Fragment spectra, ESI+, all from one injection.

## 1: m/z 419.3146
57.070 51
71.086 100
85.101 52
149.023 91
Ion C26H43O4+; neutral C26H42O4, RDBE 6; structure open. It comes off at 43.2 min.
Fragment ions: m/z 149.023 C8H5O3+; m/z 85.101 C6H13+; m/z 71.086 C5H11+; m/z 57.070 C4H9+

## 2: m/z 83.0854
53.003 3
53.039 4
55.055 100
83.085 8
Ion formula C6H11+; adduct and structure open. It comes off at 43.2 min.
Fragment ions: m/z 83.085 precursor; m/z 55.055 C4H7+ (C2H4 lost)

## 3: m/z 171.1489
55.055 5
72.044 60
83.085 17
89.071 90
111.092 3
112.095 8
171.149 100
Likely formula C9H18N2O ([M+H]+, ion C9H19N2O+). It comes off at 43.3 min.
Fragment ions: m/z 171.149 precursor; m/z 89.071 C3H9N2O+ (C6H10 lost); m/z 83.085 C6H11+ (C3H8N2O lost); m/z 72.044 C3H6NO+ (C6H13N lost); m/z 55.055 C4H7+
Candidates for C9H18N2O [M+H]+, with the chance of each: 3-Cyclohexyl-1,1-dimethylurea, CN(C)C(=O)NC1CCCCC1, p=0.28; none of these, p=0.72

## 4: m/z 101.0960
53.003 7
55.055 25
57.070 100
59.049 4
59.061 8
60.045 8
Likely formula C6H12O ([M+H]+, ion C6H13O+). Likely class: Organooxygen compounds. It comes off at 43.3 min.
Fragment ions: m/z 59.049 C3H7O+ (C3H6 lost); m/z 57.070 C4H9+ (C2H4O lost); m/z 55.055 C4H7+ (C2H6O lost)
Candidates, with the chance of each: n-Butyl vinyl ether, C=COCCCC as [M+H]+, p=0.16; 2-Butoxyethanol, CCCCOCCO as [M+H-H2O]+, p=0.04; 1-ethenoxy-2-methylpropane, C=COCC(C)C as [M+H]+, p=0.04; 3-methylpentanal, CCC(C)CC=O as [M+H]+, p=0.03; 3,3-Dimethylbutyraldehyde, CC(C)(C)CC=O as [M+H]+, p=0.03; none of these, p=0.70

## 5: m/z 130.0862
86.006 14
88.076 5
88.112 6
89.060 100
Ion formula C6H12NO2+; adduct and structure open. It comes off at 43.2 min.
Fragment ions: m/z 89.060 C4H9O2+ (C2H3N lost); m/z 88.076 C4H10NO+ (C2H2O lost)

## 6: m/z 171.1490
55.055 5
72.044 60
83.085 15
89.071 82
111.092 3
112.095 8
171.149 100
Likely formula C9H18N2O ([M+H]+, ion C9H19N2O+). It comes off at 43.1 min.
Fragment ions: m/z 171.149 precursor; m/z 89.071 C3H9N2O+ (C6H10 lost); m/z 83.085 C6H11+ (C3H8N2O lost); m/z 72.044 C3H6NO+ (C6H13N lost); m/z 55.055 C4H7+
Candidates for C9H18N2O [M+H]+, with the chance of each: 3-Cyclohexyl-1,1-dimethylurea, CN(C)C(=O)NC1CCCCC1, p=0.28; none of these, p=0.72

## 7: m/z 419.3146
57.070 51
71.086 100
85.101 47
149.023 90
Level 4: C26H43O4+. It comes off at 43.1 min.
Fragment ions: m/z 149.023 C8H5O3+; m/z 85.101 C6H13+; m/z 71.086 C5H11+; m/z 57.070 C4H9+

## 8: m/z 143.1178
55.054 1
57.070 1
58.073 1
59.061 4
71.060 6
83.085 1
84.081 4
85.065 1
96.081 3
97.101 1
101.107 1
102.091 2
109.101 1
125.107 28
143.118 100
Ion formula C7H15N2O+; adduct and structure open. It comes off at 43.0 min.
Fragment ions: m/z 143.118 precursor; m/z 125.107 C7H13N2+ (H2O lost); m/z 102.091 C5H12NO+ (C2H3N lost); m/z 96.081 C6H10N+ (CH5NO lost); m/z 85.065 C5H9O+ (C2H6N2 lost); m/z 84.081 C5H10N+ (C2H5NO lost); m/z 71.060 C3H7N2+ (C4H8O lost); m/z 59.061 C2H7N2+ (C5H8O lost); m/z 57.070 C4H9+ (C3H6N2O lost); m/z 55.054 C4H7+ (C3H8N2O lost)

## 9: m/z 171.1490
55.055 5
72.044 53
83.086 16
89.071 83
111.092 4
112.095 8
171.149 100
Likely formula C9H18N2O ([M+H]+, ion C9H19N2O+). It comes off at 43.2 min.
Fragment ions: m/z 171.149 precursor; m/z 111.092 C6H11N2+ (C3H8O lost); m/z 89.071 C3H9N2O+ (C6H10 lost); m/z 83.086 C6H11+ (C3H8N2O lost); m/z 72.044 C3H6NO+ (C6H13N lost); m/z 55.055 C4H7+
Candidates for C9H18N2O [M+H]+, with the chance of each: 3-Cyclohexyl-1,1-dimethylurea, CN(C)C(=O)NC1CCCCC1, p=0.28; none of these, p=0.72

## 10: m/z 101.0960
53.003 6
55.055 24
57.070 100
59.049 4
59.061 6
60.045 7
Likely formula C6H12O ([M+H]+, ion C6H13O+). Likely class: Organooxygen compounds. It comes off at 43.2 min.
Fragment ions: m/z 59.049 C3H7O+ (C3H6 lost); m/z 57.070 C4H9+ (C2H4O lost); m/z 55.055 C4H7+ (C2H6O lost)
Candidates, with the chance of each: n-Butyl vinyl ether, C=COCCCC as [M+H]+, p=0.16; 2-Butoxyethanol, CCCCOCCO as [M+H-H2O]+, p=0.04; 1-ethenoxy-2-methylpropane, C=COCC(C)C as [M+H]+, p=0.04; 3-methylpentanal, CCC(C)CC=O as [M+H]+, p=0.03; 3,3-Dimethylbutyraldehyde, CC(C)(C)CC=O as [M+H]+, p=0.03; none of these, p=0.70

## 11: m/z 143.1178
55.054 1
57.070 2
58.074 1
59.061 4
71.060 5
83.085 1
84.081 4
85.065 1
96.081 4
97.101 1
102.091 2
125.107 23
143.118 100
Ion formula C7H15N2O+; adduct and structure open. It comes off at 43.2 min.
Fragment ions: m/z 143.118 precursor; m/z 125.107 C7H13N2+ (H2O lost); m/z 102.091 C5H12NO+ (C2H3N lost); m/z 96.081 C6H10N+ (CH5NO lost); m/z 85.065 C5H9O+ (C2H6N2 lost); m/z 84.081 C5H10N+ (C2H5NO lost); m/z 83.085 C6H11+ (CH4N2O lost); m/z 71.060 C3H7N2+ (C4H8O lost); m/z 59.061 C2H7N2+ (C5H8O lost); m/z 57.070 C4H9+ (C3H6N2O lost); m/z 55.054 C4H7+ (C3H8N2O lost)

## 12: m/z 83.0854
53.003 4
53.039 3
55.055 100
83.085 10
Ion formula C6H11+; adduct and structure open. It comes off at 43.1 min.
Fragment ions: m/z 83.085 precursor; m/z 55.055 C4H7+ (C2H4 lost)

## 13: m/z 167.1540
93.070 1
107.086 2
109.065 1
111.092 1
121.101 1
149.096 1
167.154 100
Ion formula C10H19N2+; adduct and structure open. It comes off at 43.2 min.
Fragment ions: m/z 167.154 precursor; m/z 121.101 C9H13+ (CH6N2 lost); m/z 111.092 C6H11N2+ (C4H8 lost); m/z 107.086 C8H11+ (C2H8N2 lost); m/z 93.070 C7H9+ (C3H10N2 lost)

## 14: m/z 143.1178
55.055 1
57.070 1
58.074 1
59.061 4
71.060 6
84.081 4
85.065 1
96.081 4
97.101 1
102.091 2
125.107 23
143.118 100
Ion formula C7H15N2O+; adduct and structure open. It comes off at 43.1 min.
Fragment ions: m/z 143.118 precursor; m/z 125.107 C7H13N2+ (H2O lost); m/z 102.091 C5H12NO+ (C2H3N lost); m/z 96.081 C6H10N+ (CH5NO lost); m/z 85.065 C5H9O+ (C2H6N2 lost); m/z 84.081 C5H10N+ (C2H5NO lost); m/z 71.060 C3H7N2+ (C4H8O lost); m/z 59.061 C2H7N2+ (C5H8O lost); m/z 57.070 C4H9+ (C3H6N2O lost); m/z 55.055 C4H7+ (C3H8N2O lost)

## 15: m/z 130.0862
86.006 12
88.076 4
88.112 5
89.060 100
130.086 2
Ion formula C6H12NO2+; adduct and structure open. It comes off at 43.3 min.
Fragment ions: m/z 130.086 precursor; m/z 89.060 C4H9O2+ (C2H3N lost)

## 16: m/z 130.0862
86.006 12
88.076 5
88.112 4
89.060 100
Ion formula C6H12NO2+; adduct and structure open. It comes off at 43.0 min.
Fragment ions: m/z 89.060 C4H9O2+ (C2H3N lost); m/z 88.076 C4H10NO+ (C2H2O lost)

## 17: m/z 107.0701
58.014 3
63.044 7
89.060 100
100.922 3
Ion formula C4H11O3+; adduct and structure open. It comes off at 43.1 min.
Fragment ions: m/z 89.060 C4H9O2+ (H2O lost); m/z 63.044 C2H7O2+ (C2H4O lost)
Candidates for C4H10O3 [M+H]+, with the chance of each: Diethylene glycol, OCCOCCO, p=0.21; 1,2,4-Butanetriol, OCCC(O)CO, p=0.08; 3-methoxypropane-1,2-diol, COCC(O)CO, p=0.04; none of these, p=0.67

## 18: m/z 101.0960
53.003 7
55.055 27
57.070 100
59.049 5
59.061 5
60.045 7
Likely formula C6H12O ([M+H]+, ion C6H13O+). Likely class: Organooxygen compounds. It comes off at 43.1 min.
Fragment ions: m/z 59.049 C3H7O+ (C3H6 lost); m/z 57.070 C4H9+ (C2H4O lost); m/z 55.055 C4H7+ (C2H6O lost)
Candidates, with the chance of each: n-Butyl vinyl ether, C=COCCCC as [M+H]+, p=0.16; 2-Butoxyethanol, CCCCOCCO as [M+H-H2O]+, p=0.04; 1-ethenoxy-2-methylpropane, C=COCC(C)C as [M+H]+, p=0.04; 3-methylpentanal, CCC(C)CC=O as [M+H]+, p=0.03; 3,3-Dimethylbutyraldehyde, CC(C)(C)CC=O as [M+H]+, p=0.03; none of these, p=0.70

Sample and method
MS platform: Thermo Exactive Plus Orbitrap
Method: HILIC, positive mode
Run type: blank
Dataset: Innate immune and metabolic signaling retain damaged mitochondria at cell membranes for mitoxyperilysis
